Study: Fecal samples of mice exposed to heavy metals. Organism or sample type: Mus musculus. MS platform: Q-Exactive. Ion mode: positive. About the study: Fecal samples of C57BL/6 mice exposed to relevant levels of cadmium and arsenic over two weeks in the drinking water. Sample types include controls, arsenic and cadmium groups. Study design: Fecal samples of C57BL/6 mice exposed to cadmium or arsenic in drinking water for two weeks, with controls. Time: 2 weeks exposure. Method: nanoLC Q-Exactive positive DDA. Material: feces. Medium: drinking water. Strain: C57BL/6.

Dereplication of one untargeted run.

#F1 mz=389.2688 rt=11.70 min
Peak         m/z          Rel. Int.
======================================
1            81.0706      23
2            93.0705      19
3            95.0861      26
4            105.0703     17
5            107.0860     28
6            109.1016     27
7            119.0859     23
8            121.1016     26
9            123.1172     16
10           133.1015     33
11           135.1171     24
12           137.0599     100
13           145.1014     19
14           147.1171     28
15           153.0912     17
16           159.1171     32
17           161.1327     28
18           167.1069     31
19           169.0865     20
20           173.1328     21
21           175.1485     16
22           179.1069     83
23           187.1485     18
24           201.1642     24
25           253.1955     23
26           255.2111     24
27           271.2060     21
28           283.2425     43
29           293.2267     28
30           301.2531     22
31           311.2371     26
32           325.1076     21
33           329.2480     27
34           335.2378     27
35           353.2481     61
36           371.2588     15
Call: Composition C24H37O4+; not identified further. Likely class: Steroids and steroid derivatives. Estimated probability 1.00.
Fragment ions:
81.0706 C6H9+
93.0705 C7H9+
95.0861 C7H11+
105.0703 C8H9+
107.0860 C8H11+
109.1016 C8H13+
119.0859 C9H11+
121.1016 C9H13+
123.1172 C9H15+
133.1015 C10H13+
135.1171 C10H15+
137.0599 C8H9O2+
145.1014 C11H13+
147.1171 C11H15+
153.0912 C9H13O2+
159.1171 C12H15+
161.1327 C12H17+
167.1069 C10H15O2+
169.0865 C9H13O3+
173.1328 C13H17+
175.1485 C13H19+
179.1069 C11H15O2+
187.1485 C14H19+
201.1642 C15H21+
253.1955 C19H25+
255.2111 C19H27+
271.2060 C19H27O+
283.2425 C21H31+
293.2267 C22H29+ (C2H8O4 lost)
301.2531 C21H33O+ (C3H4O3 lost)
311.2371 C22H31O+ (C2H6O3 lost)
329.2480 C22H33O2+ (C2H4O2 lost)
335.2378 C24H31O+ (3 H2O lost)
353.2481 C24H33O2+ (2 H2O lost)
371.2588 C24H35O3+ (H2O lost)

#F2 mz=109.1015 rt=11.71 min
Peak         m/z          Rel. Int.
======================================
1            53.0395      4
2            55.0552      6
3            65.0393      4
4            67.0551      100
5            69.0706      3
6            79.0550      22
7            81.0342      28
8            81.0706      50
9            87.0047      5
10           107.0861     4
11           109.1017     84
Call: Composition C8H13+; not identified further. Estimated probability 1.00.
Fragment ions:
55.0552 C4H7+ (C4H6 lost)
67.0551 C5H7+ (C3H6 lost)
79.0550 C6H7+ (C2H6 lost)
81.0706 C6H9+ (C2H4 lost)
109.1017 C8H13+ (precursor)

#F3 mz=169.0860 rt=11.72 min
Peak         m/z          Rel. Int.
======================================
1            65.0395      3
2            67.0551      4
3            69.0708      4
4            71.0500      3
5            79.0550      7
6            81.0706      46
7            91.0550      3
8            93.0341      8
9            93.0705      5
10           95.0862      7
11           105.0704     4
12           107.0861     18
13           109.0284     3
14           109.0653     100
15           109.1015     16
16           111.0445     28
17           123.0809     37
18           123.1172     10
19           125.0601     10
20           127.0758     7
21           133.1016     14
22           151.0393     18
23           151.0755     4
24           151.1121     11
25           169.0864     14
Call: Composition C9H13O3+; not identified further. Estimated probability 1.00.
Fragment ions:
67.0551 C5H7+
69.0708 C5H9+
79.0550 C6H7+ (C3H6O3 lost)
81.0706 C6H9+ (C3H4O3 lost)
93.0341 C6H5O+ (C3H8O2 lost)
93.0705 C7H9+ (C2H4O3 lost)
95.0862 C7H11+ (C2H2O3 lost)
107.0861 C8H11+ (CH2O3 lost)
109.0653 C7H9O+ (C2H4O2 lost)
111.0445 C6H7O2+ (C3H6O lost)
123.0809 C8H11O+ (CH2O2 lost)
125.0601 C7H9O2+ (C2H4O lost)
127.0758 C7H11O2+ (C2H2O lost)
169.0864 C9H13O3+ (precursor)

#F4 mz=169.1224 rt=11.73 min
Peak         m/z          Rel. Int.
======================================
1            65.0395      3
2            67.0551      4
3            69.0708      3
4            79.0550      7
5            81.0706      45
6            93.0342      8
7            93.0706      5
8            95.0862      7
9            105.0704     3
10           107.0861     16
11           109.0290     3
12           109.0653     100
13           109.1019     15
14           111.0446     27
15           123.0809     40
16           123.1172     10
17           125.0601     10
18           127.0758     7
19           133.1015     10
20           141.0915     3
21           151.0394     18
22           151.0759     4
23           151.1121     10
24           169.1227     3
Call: Composition C10H17O2+; not identified further. Estimated probability 1.00.
Fragment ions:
79.0550 C6H7+ (C4H10O2 lost)
81.0706 C6H9+ (C4H8O2 lost)
93.0706 C7H9+ (C3H8O2 lost)
95.0862 C7H11+ (C3H6O2 lost)
107.0861 C8H11+ (C2H6O2 lost)
109.0653 C7H9O+ (C3H8O lost)
109.1019 C8H13+ (C2H4O2 lost)
111.0446 C6H7O2+ (C4H10 lost)
123.0809 C8H11O+ (C2H6O lost)
123.1172 C9H15+ (CH2O2 lost)
125.0601 C7H9O2+ (C3H8 lost)
127.0758 C7H11O2+ (C3H6 lost)
133.1015 C10H13+ (2 H2O lost)
151.1121 C10H15O+ (H2O lost)
169.1227 C10H17O2+ (precursor)

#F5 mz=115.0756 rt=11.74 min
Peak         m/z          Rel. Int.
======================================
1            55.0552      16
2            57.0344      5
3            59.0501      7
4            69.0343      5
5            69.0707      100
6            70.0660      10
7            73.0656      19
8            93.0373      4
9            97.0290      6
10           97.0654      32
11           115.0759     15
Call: Composition C6H11O2+; not identified further. Likely class: Lactones. Estimated probability 1.00.
Fragment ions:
55.0552 C4H7+ (C2H4O2 lost)
57.0344 C3H5O+ (C3H6O lost)
59.0501 C3H7O+ (C3H4O lost)
69.0343 C4H5O+ (C2H6O lost)
69.0707 C5H9+ (CH2O2 lost)
73.0656 C4H9O+ (C2H2O lost)
97.0654 C6H9O+ (H2O lost)
115.0759 C6H11O2+ (precursor)

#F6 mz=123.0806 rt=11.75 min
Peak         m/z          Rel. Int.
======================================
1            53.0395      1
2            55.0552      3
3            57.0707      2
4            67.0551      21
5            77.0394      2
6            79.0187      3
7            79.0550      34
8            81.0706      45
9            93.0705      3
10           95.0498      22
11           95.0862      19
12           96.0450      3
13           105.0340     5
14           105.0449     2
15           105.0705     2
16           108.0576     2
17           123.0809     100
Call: Composition C8H11O+; not identified further. Estimated probability 1.00.
Fragment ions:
55.0552 C4H7+ (C4H4O lost)
67.0551 C5H7+ (C3H4O lost)
79.0187 C5H3O+ (C3H8 lost)
79.0550 C6H7+ (C2H4O lost)
81.0706 C6H9+ (C2H2O lost)
93.0705 C7H9+ (CH2O lost)
95.0498 C6H7O+ (C2H4 lost)
95.0862 C7H11+ (CO lost)
105.0705 C8H9+ (H2O lost)
123.0809 C8H11O+ (precursor)

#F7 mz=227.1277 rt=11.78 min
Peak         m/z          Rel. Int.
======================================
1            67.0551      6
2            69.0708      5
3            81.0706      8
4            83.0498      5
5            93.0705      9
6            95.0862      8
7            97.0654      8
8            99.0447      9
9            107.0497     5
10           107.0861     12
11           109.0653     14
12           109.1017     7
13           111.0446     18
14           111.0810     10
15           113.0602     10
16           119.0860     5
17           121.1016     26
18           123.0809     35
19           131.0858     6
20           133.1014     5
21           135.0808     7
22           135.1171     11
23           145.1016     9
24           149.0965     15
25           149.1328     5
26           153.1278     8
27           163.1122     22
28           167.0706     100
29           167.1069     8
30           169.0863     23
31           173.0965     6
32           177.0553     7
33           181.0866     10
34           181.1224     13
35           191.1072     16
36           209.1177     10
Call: C12H19O4+; most likely C12H18O4 as [M+H]+. No structure assigned. Estimated probability 0.83.
Fragment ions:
67.0551 C5H7+
69.0708 C5H9+
81.0706 C6H9+
83.0498 C5H7O+
93.0705 C7H9+
95.0862 C7H11+
97.0654 C6H9O+
99.0447 C5H7O2+
107.0497 C7H7O+
107.0861 C8H11+
109.0653 C7H9O+
109.1017 C8H13+
111.0446 C6H7O2+
111.0810 C7H11O+
113.0602 C6H9O2+
119.0860 C9H11+
121.1016 C9H13+
123.0809 C8H11O+
131.0858 C10H11+ (C2H8O4 lost)
133.1014 C10H13+ (C2H6O4 lost)
135.0808 C9H11O+ (C3H8O3 lost)
135.1171 C10H15+ (C2H4O4 lost)
145.1016 C11H13+ (CH6O4 lost)
149.0965 C10H13O+ (C2H6O3 lost)
149.1328 C11H17+ (CH2O4 lost)
153.1278 C10H17O+ (C2H2O3 lost)
163.1122 C11H15O+ (CH2O2 + H2O lost)
167.0706 C9H11O3+ (C3H8O lost)
167.1069 C10H15O2+ (C2H4O2 lost)
169.0863 C9H13O3+ (C3H6O lost)
173.0965 C12H13O+ (3 H2O lost)
181.0866 C10H13O3+ (C2H6O lost)
181.1224 C11H17O2+ (CH2O2 lost)
191.1072 C12H15O2+ (2 H2O lost)
209.1177 C12H17O3+ (H2O lost)

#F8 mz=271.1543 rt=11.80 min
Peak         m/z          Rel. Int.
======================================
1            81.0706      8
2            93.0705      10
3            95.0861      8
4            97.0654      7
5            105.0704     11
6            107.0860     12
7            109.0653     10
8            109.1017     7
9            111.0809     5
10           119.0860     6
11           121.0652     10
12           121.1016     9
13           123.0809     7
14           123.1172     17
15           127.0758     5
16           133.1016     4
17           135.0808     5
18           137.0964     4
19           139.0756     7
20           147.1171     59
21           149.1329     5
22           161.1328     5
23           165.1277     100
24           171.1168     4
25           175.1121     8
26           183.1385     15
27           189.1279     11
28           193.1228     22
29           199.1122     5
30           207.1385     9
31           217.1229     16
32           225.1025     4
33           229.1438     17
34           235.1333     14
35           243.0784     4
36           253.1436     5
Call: C14H23O5+; most likely C14H22O5 as [M+H]+. No structure assigned. Estimated probability 0.91.
Fragment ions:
81.0706 C6H9+
93.0705 C7H9+
95.0861 C7H11+
97.0654 C6H9O+
105.0704 C8H9+
107.0860 C8H11+
109.0653 C7H9O+
109.1017 C8H13+
111.0809 C7H11O+
119.0860 C9H11+
121.0652 C8H9O+
121.1016 C9H13+
123.0809 C8H11O+
123.1172 C9H15+
127.0758 C7H11O2+
133.1016 C10H13+
135.0808 C9H11O+
137.0964 C9H13O+
139.0756 C8H11O2+
147.1171 C11H15+
149.1329 C11H17+
161.1328 C12H17+
165.1277 C11H17O+
171.1168 C13H15+
175.1121 C12H15O+ (C2H8O4 lost)
183.1385 C11H19O2+ (C3H4O3 lost)
189.1279 C13H17O+ (CH6O4 lost)
193.1228 C12H17O2+ (C2H6O3 lost)
199.1122 C14H15O+ (H8O4 lost)
207.1385 C13H19O2+ (CH2O2 + H2O lost)
217.1229 C14H17O2+ (3 H2O lost)
229.1438 C12H21O4+ (C2H2O lost)
235.1333 C14H19O3+ (2 H2O lost)
253.1436 C14H21O4+ (H2O lost)

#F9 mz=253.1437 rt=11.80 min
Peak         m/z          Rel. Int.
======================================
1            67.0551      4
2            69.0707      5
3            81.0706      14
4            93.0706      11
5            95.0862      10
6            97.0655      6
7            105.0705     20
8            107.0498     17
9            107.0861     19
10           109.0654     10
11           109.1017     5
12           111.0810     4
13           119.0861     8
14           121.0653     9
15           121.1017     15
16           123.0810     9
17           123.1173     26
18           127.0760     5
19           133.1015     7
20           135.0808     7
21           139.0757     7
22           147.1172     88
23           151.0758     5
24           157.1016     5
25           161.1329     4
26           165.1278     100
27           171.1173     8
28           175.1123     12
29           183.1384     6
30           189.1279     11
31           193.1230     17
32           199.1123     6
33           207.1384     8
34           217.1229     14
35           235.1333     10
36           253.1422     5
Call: Composition C14H21O4+; not identified further. Estimated probability 0.99.
Fragment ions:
67.0551 C5H7+
69.0707 C5H9+
81.0706 C6H9+
93.0706 C7H9+
95.0862 C7H11+
97.0655 C6H9O+
105.0705 C8H9+
107.0498 C7H7O+
107.0861 C8H11+
109.0654 C7H9O+
109.1017 C8H13+
111.0810 C7H11O+
119.0861 C9H11+
121.0653 C8H9O+
121.1017 C9H13+
123.0810 C8H11O+
123.1173 C9H15+
127.0760 C7H11O2+
133.1015 C10H13+
135.0808 C9H11O+
139.0757 C8H11O2+
147.1172 C11H15+
151.0758 C9H11O2+
157.1016 C12H13+ (C2H8O4 lost)
161.1329 C12H17+ (C2H4O4 lost)
165.1278 C11H17O+ (C3H4O3 lost)
171.1173 C13H15+ (CH6O4 lost)
175.1123 C12H15O+ (C2H6O3 lost)
183.1384 C11H19O2+ (C3H2O2 lost)
189.1279 C13H17O+ (CH2O2 + H2O lost)
193.1230 C12H17O2+ (C2H4O2 lost)
199.1123 C14H15O+ (3 H2O lost)
207.1384 C13H19O2+ (CH2O2 lost)
217.1229 C14H17O2+ (2 H2O lost)
235.1333 C14H19O3+ (H2O lost)
253.1422 C14H21O4+ (precursor)

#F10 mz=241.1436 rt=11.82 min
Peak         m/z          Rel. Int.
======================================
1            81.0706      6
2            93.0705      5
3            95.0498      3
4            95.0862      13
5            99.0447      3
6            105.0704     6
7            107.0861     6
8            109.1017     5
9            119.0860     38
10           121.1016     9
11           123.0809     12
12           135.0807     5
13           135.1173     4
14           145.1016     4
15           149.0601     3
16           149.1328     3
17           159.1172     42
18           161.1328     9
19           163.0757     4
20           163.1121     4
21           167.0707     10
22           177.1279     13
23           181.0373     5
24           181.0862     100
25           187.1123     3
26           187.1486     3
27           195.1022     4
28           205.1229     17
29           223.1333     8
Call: C13H21O4+; most likely C13H20O4 as [M+H]+. No structure assigned. Estimated probability 0.86.
Fragment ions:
81.0706 C6H9+
93.0705 C7H9+
95.0862 C7H11+
105.0704 C8H9+
107.0861 C8H11+
109.1017 C8H13+
119.0860 C9H11+
121.1016 C9H13+
123.0809 C8H11O+
135.0807 C9H11O+
135.1173 C10H15+
159.1172 C12H15+ (CH6O4 lost)
161.1328 C12H17+ (CH4O4 lost)
163.1121 C11H15O+ (C2H6O3 lost)
167.0707 C9H11O3+ (C4H10O lost)
177.1279 C12H17O+ (CH2O2 + H2O lost)
181.0862 C10H13O3+ (C3H8O lost)
195.1022 C11H15O3+ (C2H6O lost)
205.1229 C13H17O2+ (2 H2O lost)
223.1333 C13H19O3+ (H2O lost)

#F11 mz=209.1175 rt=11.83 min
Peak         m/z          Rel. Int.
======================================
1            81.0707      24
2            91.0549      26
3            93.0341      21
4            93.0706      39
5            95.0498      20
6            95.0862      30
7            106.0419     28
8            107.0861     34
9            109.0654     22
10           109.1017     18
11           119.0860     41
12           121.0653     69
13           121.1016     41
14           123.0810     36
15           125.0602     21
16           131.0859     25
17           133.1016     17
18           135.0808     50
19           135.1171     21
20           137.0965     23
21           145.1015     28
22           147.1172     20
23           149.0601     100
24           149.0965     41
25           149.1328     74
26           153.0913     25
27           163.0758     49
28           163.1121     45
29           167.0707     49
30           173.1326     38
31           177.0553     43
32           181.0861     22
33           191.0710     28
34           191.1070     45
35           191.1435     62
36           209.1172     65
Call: Composition C12H17O3+; not identified further. Estimated probability 0.99.
Fragment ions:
81.0707 C6H9+
91.0549 C7H7+
93.0341 C6H5O+
93.0706 C7H9+
95.0498 C6H7O+
95.0862 C7H11+
106.0419 C7H6O+•
107.0861 C8H11+
109.0654 C7H9O+
109.1017 C8H13+
119.0860 C9H11+ (C3H6O3 lost)
121.0653 C8H9O+ (C4H8O2 lost)
121.1016 C9H13+ (C3H4O3 lost)
123.0810 C8H11O+ (C4H6O2 lost)
125.0602 C7H9O2+ (C5H8O lost)
131.0859 C10H11+ (C2H6O3 lost)
133.1016 C10H13+ (C2H4O3 lost)
135.0808 C9H11O+ (C3H6O2 lost)
135.1171 C10H15+ (C2H2O3 lost)
137.0965 C9H13O+ (C3H4O2 lost)
145.1015 C11H13+ (CH2O2 + H2O lost)
147.1172 C11H15+ (CH2O3 lost)
149.0601 C9H9O2+ (C3H8O lost)
149.0965 C10H13O+ (C2H4O2 lost)
153.0913 C9H13O2+ (C3H4O lost)
163.0758 C10H11O2+ (C2H6O lost)
163.1121 C11H15O+ (CH2O2 lost)
167.0707 C9H11O3+ (C3H6 lost)
181.0861 C10H13O3+ (C2H4 lost)
191.1070 C12H15O2+ (H2O lost)
209.1172 C12H17O3+ (precursor)

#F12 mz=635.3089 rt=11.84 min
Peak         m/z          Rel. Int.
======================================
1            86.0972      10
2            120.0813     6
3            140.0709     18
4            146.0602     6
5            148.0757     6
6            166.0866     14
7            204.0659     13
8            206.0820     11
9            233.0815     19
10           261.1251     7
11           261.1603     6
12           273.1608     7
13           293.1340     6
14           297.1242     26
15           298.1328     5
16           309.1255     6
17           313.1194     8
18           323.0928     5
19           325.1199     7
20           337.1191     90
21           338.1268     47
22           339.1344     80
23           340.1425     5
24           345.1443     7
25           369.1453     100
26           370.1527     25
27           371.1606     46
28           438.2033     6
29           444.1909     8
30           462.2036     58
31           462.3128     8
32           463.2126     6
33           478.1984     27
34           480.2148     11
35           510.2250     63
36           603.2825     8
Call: C34H43N4O8+; most likely C34H42N4O8 as [M+H]+. No structure assigned. Likely class: Tetrapyrroles and derivatives. Estimated probability 0.93.
Fragment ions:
86.0972 C5H12N+
120.0813 C8H10N+
140.0709 C7H10NO2+
146.0602 C9H8NO+
148.0757 C9H10NO+
166.0866 C9H12NO2+
204.0659 C11H10NO3+
206.0820 C11H12NO3+
233.0815 C13H13O4+
261.1251 C14H17N2O3+
261.1603 C15H21N2O2+
273.1608 C16H21N2O2+
293.1340 C23H17+
297.1242 C17H17N2O3+
309.1255 C18H17N2O3+
313.1194 C17H17N2O4+
325.1199 C18H17N2O4+
337.1191 C19H17N2O4+
338.1268 C19H18N2O4+•
339.1344 C19H19N2O4+
369.1453 C20H21N2O5+
370.1527 C17H24NO8+
371.1606 C20H23N2O5+
438.2033 C24H28N3O5+
462.2036 C26H28N3O5+
462.3128 C29H40N3O2+
463.2126 C28H31O6+
478.1984 C26H28N3O6+
480.2148 C26H30N3O6+
510.2250 C27H32N3O7+
603.2825 C33H39N4O7+ (CH4O lost)
Possible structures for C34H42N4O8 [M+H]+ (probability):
CCC1=C(C)C(Cc2[nH]c(C3c4[nH]c(CC5NC(=O)C(C)=C5CCO)c(C)c4C(=O)C3C(=O)OC)c(CCC(=O)O)c2C)NC1=O (in silico) (0.21)
other (0.79)

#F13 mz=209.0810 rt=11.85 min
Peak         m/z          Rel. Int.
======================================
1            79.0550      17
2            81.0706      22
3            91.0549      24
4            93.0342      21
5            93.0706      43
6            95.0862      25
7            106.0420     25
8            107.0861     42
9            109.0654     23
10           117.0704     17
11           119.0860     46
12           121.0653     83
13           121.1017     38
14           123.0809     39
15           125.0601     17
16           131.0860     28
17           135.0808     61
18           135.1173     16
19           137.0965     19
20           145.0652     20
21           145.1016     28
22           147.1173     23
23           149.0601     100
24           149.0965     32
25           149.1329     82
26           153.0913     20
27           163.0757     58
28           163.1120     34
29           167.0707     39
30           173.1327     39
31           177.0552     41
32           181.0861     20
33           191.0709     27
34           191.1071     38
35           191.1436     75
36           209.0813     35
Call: Composition C11H13O4+; not identified further. Estimated probability 1.00.
Fragment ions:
79.0550 C6H7+
81.0706 C6H9+
91.0549 C7H7+
93.0342 C6H5O+
93.0706 C7H9+
95.0862 C7H11+
106.0420 C7H6O+•
107.0861 C8H11+
109.0654 C7H9O+
117.0704 C9H9+ (C2H4O4 lost)
119.0860 C9H11+ (C2H2O4 lost)
121.0653 C8H9O+ (C3H4O3 lost)
121.1017 C9H13+ (C2O4 lost)
123.0809 C8H11O+ (C3H2O3 lost)
125.0601 C7H9O2+ (C4H4O2 lost)
131.0860 C10H11+ (CH2O4 lost)
135.0808 C9H11O+ (C2H2O3 lost)
137.0965 C9H13O+ (C2O3 lost)
145.0652 C10H9O+ (CH2O2 + H2O lost)
149.0601 C9H9O2+ (C2H4O2 lost)
153.0913 C9H13O2+ (C2O2 lost)
163.0757 C10H11O2+ (CH2O2 lost)
167.0707 C9H11O3+ (C2H2O lost)
177.0552 C10H9O3+ (CH4O lost)
181.0861 C10H13O3+ (CO lost)
191.0709 C11H11O3+ (H2O lost)
209.0813 C11H13O4+ (precursor)

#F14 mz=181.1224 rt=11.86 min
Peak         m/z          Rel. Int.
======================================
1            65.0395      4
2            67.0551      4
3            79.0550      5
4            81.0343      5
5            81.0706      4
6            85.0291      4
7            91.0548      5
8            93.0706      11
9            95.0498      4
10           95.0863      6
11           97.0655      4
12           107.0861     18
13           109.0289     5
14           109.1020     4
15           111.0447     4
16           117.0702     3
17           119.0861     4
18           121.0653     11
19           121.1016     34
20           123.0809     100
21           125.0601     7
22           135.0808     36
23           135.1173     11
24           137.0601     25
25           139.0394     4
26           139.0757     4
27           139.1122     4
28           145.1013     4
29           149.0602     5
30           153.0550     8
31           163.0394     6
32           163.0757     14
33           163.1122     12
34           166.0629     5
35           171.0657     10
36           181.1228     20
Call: Composition C11H17O2+; not identified further. Estimated probability 1.00.
Fragment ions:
67.0551 C5H7+
79.0550 C6H7+
81.0343 C5H5O+
81.0706 C6H9+
91.0548 C7H7+ (C4H10O2 lost)
93.0706 C7H9+ (C4H8O2 lost)
95.0498 C6H7O+ (C5H10O lost)
95.0863 C7H11+ (C4H6O2 lost)
97.0655 C6H9O+ (C5H8O lost)
107.0861 C8H11+ (C3H6O2 lost)
109.0289 C6H5O2+ (C5H12 lost)
111.0447 C6H7O2+ (C5H10 lost)
119.0861 C9H11+ (C2H6O2 lost)
121.0653 C8H9O+ (C3H8O lost)
121.1016 C9H13+ (C2H4O2 lost)
123.0809 C8H11O+ (C3H6O lost)
125.0601 C7H9O2+ (C4H8 lost)
135.0808 C9H11O+ (C2H6O lost)
135.1173 C10H15+ (CH2O2 lost)
137.0601 C8H9O2+ (C3H8 lost)
139.1122 C9H15O+ (C2H2O lost)
163.1122 C11H15O+ (H2O lost)
181.1228 C11H17O2+ (precursor)

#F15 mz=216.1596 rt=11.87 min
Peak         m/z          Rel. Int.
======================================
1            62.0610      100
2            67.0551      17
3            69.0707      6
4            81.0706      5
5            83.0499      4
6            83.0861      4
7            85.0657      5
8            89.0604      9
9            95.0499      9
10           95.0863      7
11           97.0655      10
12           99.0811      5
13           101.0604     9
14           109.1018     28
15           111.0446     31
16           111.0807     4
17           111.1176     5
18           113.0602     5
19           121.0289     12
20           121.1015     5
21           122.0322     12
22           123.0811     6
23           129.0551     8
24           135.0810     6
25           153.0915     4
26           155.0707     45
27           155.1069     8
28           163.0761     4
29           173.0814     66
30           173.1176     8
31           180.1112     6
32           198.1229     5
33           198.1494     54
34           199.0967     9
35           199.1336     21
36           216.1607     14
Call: Composition C11H22NO3+; not identified further. Estimated probability 0.97.
Fragment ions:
62.0610 C2H8NO+
67.0551 C5H7+
69.0707 C5H9+
81.0706 C6H9+
83.0499 C5H7O+
83.0861 C6H11+
85.0657 C5H9O+
95.0499 C6H7O+
95.0863 C7H11+
97.0655 C6H9O+
99.0811 C6H11O+
101.0604 C5H9O2+
109.1018 C8H13+
111.0446 C6H7O2+
111.0807 C7H11O+
111.1176 C8H15+
113.0602 C6H9O2+
121.1015 C9H13+ (C2H9NO3 lost)
123.0811 C8H11O+ (C3H11NO2 lost)
129.0551 C6H9O3+ (C5H13N lost)
135.0810 C9H11O+ (C2H11NO2 lost)
153.0915 C9H13O2+ (C2H9NO lost)
155.1069 C9H15O2+ (C2H7NO lost)
173.1176 C9H17O3+ (C2H5N lost)
198.1494 C11H20NO2+ (H2O lost)
199.1336 C11H19O3+ (NH3 lost)
216.1607 C11H22NO3+ (precursor)

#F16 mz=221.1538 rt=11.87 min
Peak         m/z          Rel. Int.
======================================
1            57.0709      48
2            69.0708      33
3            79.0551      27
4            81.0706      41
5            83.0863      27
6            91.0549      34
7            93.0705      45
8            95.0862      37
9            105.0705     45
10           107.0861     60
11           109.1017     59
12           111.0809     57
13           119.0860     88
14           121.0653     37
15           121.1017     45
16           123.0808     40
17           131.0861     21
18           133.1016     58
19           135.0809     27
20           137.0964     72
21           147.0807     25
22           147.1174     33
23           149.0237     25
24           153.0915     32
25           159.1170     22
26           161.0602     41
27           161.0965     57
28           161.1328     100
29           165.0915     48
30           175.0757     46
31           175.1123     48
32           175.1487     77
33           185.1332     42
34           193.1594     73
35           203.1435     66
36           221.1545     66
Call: Composition C14H21O2+; not identified further. Estimated probability 1.00.
Fragment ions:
57.0709 C4H9+
69.0708 C5H9+
79.0551 C6H7+
81.0706 C6H9+
83.0863 C6H11+
91.0549 C7H7+
93.0705 C7H9+
95.0862 C7H11+
105.0705 C8H9+
107.0861 C8H11+
109.1017 C8H13+
111.0809 C7H11O+
119.0860 C9H11+
121.0653 C8H9O+
121.1017 C9H13+
123.0808 C8H11O+ (C6H10O lost)
131.0861 C10H11+ (C4H10O2 lost)
133.1016 C10H13+ (C4H8O2 lost)
135.0809 C9H11O+ (C5H10O lost)
137.0964 C9H13O+ (C5H8O lost)
147.0807 C10H11O+ (C4H10O lost)
147.1174 C11H15+ (C3H6O2 lost)
153.0915 C9H13O2+ (C5H8 lost)
159.1170 C12H15+ (C2H6O2 lost)
161.0965 C11H13O+ (C3H8O lost)
161.1328 C12H17+ (C2H4O2 lost)
165.0915 C10H13O2+ (C4H8 lost)
175.1123 C12H15O+ (C2H6O lost)
175.1487 C13H19+ (CH2O2 lost)
185.1332 C14H17+ (2 H2O lost)
193.1594 C13H21O+ (CO lost)
203.1435 C14H19O+ (H2O lost)
221.1545 C14H21O2+ (precursor)

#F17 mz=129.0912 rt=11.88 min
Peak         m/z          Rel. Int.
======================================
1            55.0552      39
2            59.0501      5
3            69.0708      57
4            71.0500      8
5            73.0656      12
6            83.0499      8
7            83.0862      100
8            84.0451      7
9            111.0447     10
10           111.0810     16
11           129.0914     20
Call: C7H13O2+; most likely C7H12O2 as [M+H]+. No structure assigned. Estimated probability 0.90.
Fragment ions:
55.0552 C4H7+ (C3H6O2 lost)
59.0501 C3H7O+ (C4H6O lost)
69.0708 C5H9+ (C2H4O2 lost)
71.0500 C4H7O+ (C3H6O lost)
73.0656 C4H9O+ (C3H4O lost)
83.0499 C5H7O+ (C2H6O lost)
83.0862 C6H11+ (CH2O2 lost)
111.0810 C7H11O+ (H2O lost)
129.0914 C7H13O2+ (precursor)

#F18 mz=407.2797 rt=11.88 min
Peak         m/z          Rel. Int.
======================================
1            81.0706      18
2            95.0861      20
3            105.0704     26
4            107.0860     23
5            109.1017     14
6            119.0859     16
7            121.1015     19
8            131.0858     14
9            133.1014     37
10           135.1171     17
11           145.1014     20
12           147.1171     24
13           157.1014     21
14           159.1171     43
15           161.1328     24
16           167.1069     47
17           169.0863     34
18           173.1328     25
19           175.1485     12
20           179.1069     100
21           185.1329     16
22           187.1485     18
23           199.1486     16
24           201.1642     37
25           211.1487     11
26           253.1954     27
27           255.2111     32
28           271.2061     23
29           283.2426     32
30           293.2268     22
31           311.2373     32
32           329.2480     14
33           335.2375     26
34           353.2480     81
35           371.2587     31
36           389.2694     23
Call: C24H39O5+; most likely C24H38O5 as [M+H]+. No structure assigned. Likely class: Steroids and steroid derivatives. Estimated probability 0.98.
Fragment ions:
81.0706 C6H9+
95.0861 C7H11+
105.0704 C8H9+
107.0860 C8H11+
109.1017 C8H13+
119.0859 C9H11+
121.1015 C9H13+
131.0858 C10H11+
133.1014 C10H13+
135.1171 C10H15+
145.1014 C11H13+
147.1171 C11H15+
157.1014 C12H13+
159.1171 C12H15+
161.1328 C12H17+
167.1069 C10H15O2+
169.0863 C9H13O3+
173.1328 C13H17+
175.1485 C13H19+
179.1069 C11H15O2+
185.1329 C14H17+
187.1485 C14H19+
199.1486 C15H19+
201.1642 C15H21+
211.1487 C16H19+
255.2111 C19H27+
271.2061 C19H27O+
283.2426 C21H31+
293.2268 C22H29+
311.2373 C22H31O+ (C2H8O4 lost)
329.2480 C22H33O2+ (C2H6O3 lost)
335.2375 C24H31O+ (H8O4 lost)
353.2480 C24H33O2+ (3 H2O lost)
371.2587 C24H35O3+ (2 H2O lost)
389.2694 C24H37O4+ (H2O lost)
